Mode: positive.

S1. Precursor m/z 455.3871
- (455.386, 100) (precursor)
- (157.122, 91) (C9H17O2+)
- (205.195, 50) (C15H25+)
- (191.179, 28)
- (217.195, 24) (C16H25+)
- (237.183, 19) (C15H25O2+)
- (439.358, 16) (C30H47O2+)
- (203.179, 14)
- (125.096, 14) (C8H13O+)
- (109.101, 13) (C8H13+)
Ion formula C31H51O2+; adduct and structure open. It comes off at 948 s.

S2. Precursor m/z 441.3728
- (441.373, 100) (precursor)
- (205.195, 27) (C15H25+)
- (245.226, 21) (C18H29+)
- (223.169, 18) (C14H23O2+)
- (231.210, 12) (C17H27+)
- (109.101, 11) (C8H13+)
- (217.194, 9) (C16H25+)
- (95.086, 8) (C7H11+)
- (191.179, 7)
- (285.258, 7) (C21H33+)
Ion formula C30H49O2+; adduct and structure open. It comes off at 948 s.

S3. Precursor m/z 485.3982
- (485.398, 100) (precursor)
- (407.366, 20) (C30H47+)
- (191.179, 16)
- (467.386, 14) (C32H51O2+)
- (189.164, 13)
- (221.189, 13) (C15H25O+)
- (217.195, 11) (C16H25+)
- (249.185, 6) (C16H25O2+)
- (408.370, 5)
- (245.224, 5) (C18H29+)
Ion formula C32H53O3+; adduct and structure open. It comes off at 949 s.

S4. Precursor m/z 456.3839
- (456.383, 100) (precursor)
- (439.358, 51) (C30H47O2+)
- (421.349, 43) (C30H45O+)
- (205.194, 26) (C15H25+)
- (157.123, 19) (C9H17O2+)
- (109.102, 15) (C8H13+)
- (203.181, 15)
- (191.180, 14)
- (440.358, 13)
- (231.210, 10) (C17H27+)
Ion formula C30H50NO2+; adduct and structure open. It comes off at 950 s.

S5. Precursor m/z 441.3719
- (441.373, 100) (precursor)
- (205.195, 19) (C15H25+)
- (223.169, 11) (C14H23O2+)
- (245.224, 8) (C18H29+)
- (109.102, 8) (C8H13+)
- (191.179, 8)
- (149.132, 6)
- (203.180, 6)
- (231.210, 6) (C17H27+)
- (217.196, 6) (C16H25+)
Ion formula C30H49O2+; adduct and structure open. It comes off at 952 s.

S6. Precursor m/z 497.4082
- (497.407, 100) (precursor)
- (421.347, 59) (C30H45O+)
- (335.329, 49) (C23H43O+)
- (419.355, 46)
- (420.358, 39) (C30H46N+)
- (336.333, 33)
- (354.341, 30)
- (155.069, 29)
- (479.381, 24)
- (461.361, 22)
Ion formula C32H53N2O2+; adduct and structure open. This ion alone may not settle the call. It comes off at 952 s.

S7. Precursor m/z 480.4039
- (463.378, 100) (C29H51O4+)
- (167.070, 31) (C9H11O3+)
- (403.355, 24) (C27H47O2+)
- (464.381, 20)
- (337.344, 18) (C23H45O+)
- (445.367, 16) (C29H49O3+)
- (125.060, 9) (C7H9O2+)
- (111.118, 7) (C8H15+)
- (319.335, 6) (C23H43+)
- (127.038, 6) (C6H7O3+)
Ion formula C29H54NO4+; adduct and structure open. It comes off at 953 s.

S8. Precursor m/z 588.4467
- (391.356, 100) (C26H47O2+)
- (331.335, 75) (C24H43+)
- (511.398, 60) (C30H55O6+)
- (373.346, 35)
- (451.378, 35) (C28H51O4+)
- (355.335, 18)
- (392.358, 16)
- (121.102, 15)
- (332.338, 14)
- (345.350, 11) (C25H45+)
C32H62NO8+; most likely C32H58O8 as [M+NH4]+. No structure assigned. It comes off at 954 s.

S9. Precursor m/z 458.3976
- (441.372, 100) (C30H49O2+)
- (205.194, 42) (C15H25+)
- (442.374, 22)
- (223.169, 12) (C14H23O2+)
- (423.361, 12) (C30H47O+)
- (245.225, 11) (C18H29+)
- (109.101, 11) (C8H13+)
- (95.086, 10) (C7H11+)
- (217.196, 7) (C16H25+)
- (231.210, 6) (C17H27+)
Ion formula C30H52NO2+; adduct and structure open. It comes off at 954 s.

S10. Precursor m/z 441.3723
- (441.373, 100) (precursor)
- (205.195, 26) (C15H25+)
- (245.225, 15) (C18H29+)
- (223.168, 13) (C14H23O2+)
- (231.212, 11) (C17H27+)
- (109.101, 11) (C8H13+)
- (217.195, 9) (C16H25+)
- (95.085, 7) (C7H11+)
- (191.179, 7)
- (249.184, 6) (C16H25O2+)
Ion formula C30H49O2+; adduct and structure open. It comes off at 956 s.

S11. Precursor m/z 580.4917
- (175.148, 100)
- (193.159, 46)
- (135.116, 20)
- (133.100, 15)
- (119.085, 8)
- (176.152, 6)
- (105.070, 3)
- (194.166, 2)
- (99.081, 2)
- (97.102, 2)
Not annotated. It comes off at 957 s.

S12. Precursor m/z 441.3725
- (441.372, 100) (precursor)
- (205.194, 27) (C15H25+)
- (245.227, 14) (C18H29+)
- (231.210, 13) (C17H27+)
- (217.194, 11) (C16H25+)
- (109.101, 10) (C8H13+)
- (223.168, 9) (C14H23O2+)
- (95.085, 8) (C7H11+)
- (149.132, 7)
- (237.183, 7) (C15H25O2+)
Ion formula C30H49O2+; adduct and structure open. It comes off at 957 s.

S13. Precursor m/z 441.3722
- (441.373, 100) (precursor)
- (205.195, 26) (C15H25+)
- (245.226, 11) (C18H29+)
- (231.211, 11) (C17H27+)
- (109.101, 10) (C8H13+)
- (223.168, 9) (C14H23O2+)
- (217.195, 8) (C16H25+)
- (95.086, 7) (C7H11+)
- (237.184, 7) (C15H25O2+)
- (149.131, 5)
Ion formula C30H49O2+; adduct and structure open. It comes off at 957 s.

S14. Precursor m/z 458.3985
- (441.372, 100) (C30H49O2+)
- (442.375, 25)
- (205.195, 18) (C15H25+)
- (423.359, 11) (C30H47O+)
- (231.211, 9) (C17H27+)
- (237.184, 7) (C15H25O2+)
- (109.102, 6) (C8H13+)
- (458.392, 5)
- (217.193, 5) (C16H25+)
- (223.167, 4) (C14H23O2+)
Ion formula C30H52NO2+; adduct and structure open. It comes off at 960 s.

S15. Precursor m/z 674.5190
- (313.273, 100) (C19H37O3+)
- (267.157, 44) (C15H23O4+)
- (505.388, 17)
- (193.123, 16) (C12H17O2+)
- (401.258, 13)
- (314.275, 13)
- (199.133, 12) (C11H19O3+)
- (125.096, 7) (C8H13O+)
- (95.086, 6) (C7H11+)
- (674.515, 6) (precursor)
C37H72NO9+; most likely C37H68O9 as [M+NH4]+. No structure assigned. It comes off at 962 s.

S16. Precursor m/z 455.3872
- (455.387, 100) (precursor)
- (421.343, 67) (C30H45O+)
- (439.355, 55) (C30H47O2+)
- (205.195, 42) (C15H25+)
- (157.123, 24) (C9H17O2+)
- (217.195, 23) (C16H25+)
- (191.180, 22)
- (423.359, 16) (C30H47O+)
- (263.198, 15) (C17H27O2+)
- (237.186, 13) (C15H25O2+)
Ion formula C31H51O2+; adduct and structure open. It comes off at 963 s.

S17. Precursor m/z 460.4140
- (443.388, 100) (C30H51O2+)
- (205.195, 53) (C15H25+)
- (219.210, 29) (C16H27+)
- (444.392, 26)
- (109.101, 17) (C8H13+)
- (191.180, 11)
- (95.085, 10) (C7H11+)
- (123.117, 10)
- (163.149, 9)
- (149.133, 9)
Ion formula C30H54NO2+; adduct and structure open. It comes off at 966 s.

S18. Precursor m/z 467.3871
- (467.382, 100) (precursor)
- (205.194, 87) (C15H25+)
- (407.366, 83) (C30H47+)
- (203.180, 61)
- (217.194, 37) (C16H25+)
- (371.295, 31) (C25H39O2+)
- (189.162, 30)
- (109.100, 29) (C8H13+)
- (311.273, 27) (C23H35+)
- (191.180, 25)
Ion formula C32H51O2+; adduct and structure open. It comes off at 966 s.

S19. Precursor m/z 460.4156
- (443.389, 100) (C30H51O2+)
- (205.195, 43) (C15H25+)
- (219.211, 24) (C16H27+)
- (444.392, 23)
- (109.101, 12) (C8H13+)
- (191.180, 11)
- (95.085, 7) (C7H11+)
- (225.184, 7) (C14H25O2+)
- (149.132, 7)
- (163.148, 6)
Ion formula C30H54NO2+; adduct and structure open. It comes off at 967 s.

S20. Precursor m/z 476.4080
- (205.195, 100) (C15H25+)
- (441.372, 58) (C30H49O2+)
- (123.117, 27)
- (109.101, 24) (C8H13+)
- (219.210, 22) (C16H27+)
- (476.405, 19) (precursor)
- (223.168, 19) (C14H23O2+)
- (442.374, 16)
- (95.087, 15) (C7H11+)
- (206.195, 12)
C30H54NO3+; most likely C30H50O3 as [M+NH4]+. No structure assigned. It comes off at 969 s.

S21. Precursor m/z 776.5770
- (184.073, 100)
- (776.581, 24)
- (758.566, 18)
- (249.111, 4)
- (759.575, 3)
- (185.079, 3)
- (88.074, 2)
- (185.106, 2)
No confident match or formula. It comes off at 970 s.

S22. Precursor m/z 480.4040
- (463.378, 100) (C29H51O4+)
- (445.368, 66) (C29H49O3+)
- (177.091, 29) (C11H13O2+)
- (464.381, 20)
- (446.370, 13)
- (427.357, 10) (C29H47O2+)
- (139.075, 7) (C8H11O2+)
- (399.360, 5) (C28H47O+)
- (167.071, 5) (C9H11O3+)
- (403.355, 4) (C27H47O2+)
Ion formula C29H54NO4+; adduct and structure open. It comes off at 970 s.

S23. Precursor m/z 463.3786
- (445.367, 100) (C29H49O3+)
- (177.091, 74) (C11H13O2+)
- (463.378, 58) (precursor)
- (446.371, 24)
- (427.356, 19) (C29H47O2+)
- (139.075, 17) (C8H11O2+)
- (399.360, 12) (C28H47O+)
- (403.357, 12) (C27H47O2+)
- (167.069, 11) (C9H11O3+)
- (417.372, 10) (C28H49O2+)
Ion formula C29H51O4+; adduct and structure open. It comes off at 972 s.

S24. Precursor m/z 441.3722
- (441.371, 100) (precursor)
- (205.194, 41) (C15H25+)
- (409.347, 28) (C29H45O+)
- (109.102, 17) (C8H13+)
- (423.363, 15) (C30H47O+)
- (95.086, 14) (C7H11+)
- (163.149, 12)
- (219.210, 11) (C16H27+)
- (217.194, 11) (C16H25+)
- (391.336, 10) (C29H43+)
Ion formula C30H49O2+; adduct and structure open. It comes off at 972 s.

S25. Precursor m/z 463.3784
- (445.368, 100) (C29H49O3+)
- (177.092, 71) (C11H13O2+)
- (463.379, 54) (precursor)
- (446.371, 22)
- (427.356, 22) (C29H47O2+)
- (139.076, 18) (C8H11O2+)
- (399.361, 13) (C28H47O+)
- (167.071, 12) (C9H11O3+)
- (403.358, 12) (C27H47O2+)
- (417.372, 11) (C28H49O2+)
Ion formula C29H51O4+; adduct and structure open. It comes off at 972 s.

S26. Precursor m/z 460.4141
- (443.386, 100) (C30H51O2+)
- (205.195, 90) (C15H25+)
- (219.210, 40) (C16H27+)
- (425.374, 38) (C30H49O+)
- (444.386, 28) (C29H50NO2+)
- (442.374, 20)
- (109.101, 19) (C8H13+)
- (123.118, 19)
- (95.086, 18) (C7H11+)
- (445.367, 17)
Ion formula C30H54NO2+; adduct and structure open. It comes off at 973 s.

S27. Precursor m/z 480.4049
- (463.378, 100) (C29H51O4+)
- (445.368, 50) (C29H49O3+)
- (177.091, 19) (C11H13O2+)
- (464.380, 17)
- (446.371, 10)
- (427.356, 9) (C29H47O2+)
- (139.076, 4) (C8H11O2+)
- (399.361, 4) (C28H47O+)
- (167.071, 4)
- (417.370, 4)
Ion formula C29H54NO4+; adduct and structure open. It comes off at 974 s.

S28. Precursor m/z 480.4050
- (463.378, 100) (C29H51O4+)
- (445.367, 52) (C29H49O3+)
- (464.382, 20)
- (177.091, 18) (C11H13O2+)
- (446.370, 10)
- (427.357, 9) (C29H47O2+)
- (139.075, 5) (C8H11O2+)
- (399.362, 4)
- (417.372, 3)
- (167.071, 3)
Ion formula C29H54NO4+; adduct and structure open. It comes off at 974 s.

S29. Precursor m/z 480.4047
- (463.378, 100) (C29H51O4+)
- (445.367, 63) (C29H49O3+)
- (177.091, 25) (C11H13O2+)
- (464.380, 19)
- (446.371, 11)
- (427.355, 9) (C29H47O2+)
- (139.075, 5) (C8H11O2+)
- (399.361, 5) (C28H47O+)
- (403.356, 4) (C27H47O2+)
- (417.371, 4)
Ion formula C29H54NO4+; adduct and structure open. It comes off at 975 s.

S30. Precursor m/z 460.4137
- (207.174, 100) (C14H23O+)
- (425.377, 49) (C30H49O+)
- (189.163, 28)
- (407.365, 17) (C30H47+)
- (205.195, 14) (C15H25+)
- (426.382, 12)
- (443.386, 11) (C30H51O2+)
- (208.177, 10)
- (219.209, 8) (C16H27+)
- (460.412, 7) (precursor)
C30H54NO2+; most likely C30H50O2 as [M+NH4]+. No structure assigned. It comes off at 983 s.

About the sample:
Organism or sample type: Euphorbia fiherenensis
MS platform: Maxis II q-TOF
Study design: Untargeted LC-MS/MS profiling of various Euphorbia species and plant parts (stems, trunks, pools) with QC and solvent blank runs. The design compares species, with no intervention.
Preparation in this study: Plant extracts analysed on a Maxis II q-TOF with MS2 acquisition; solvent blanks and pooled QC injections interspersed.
Study: Various plant parts
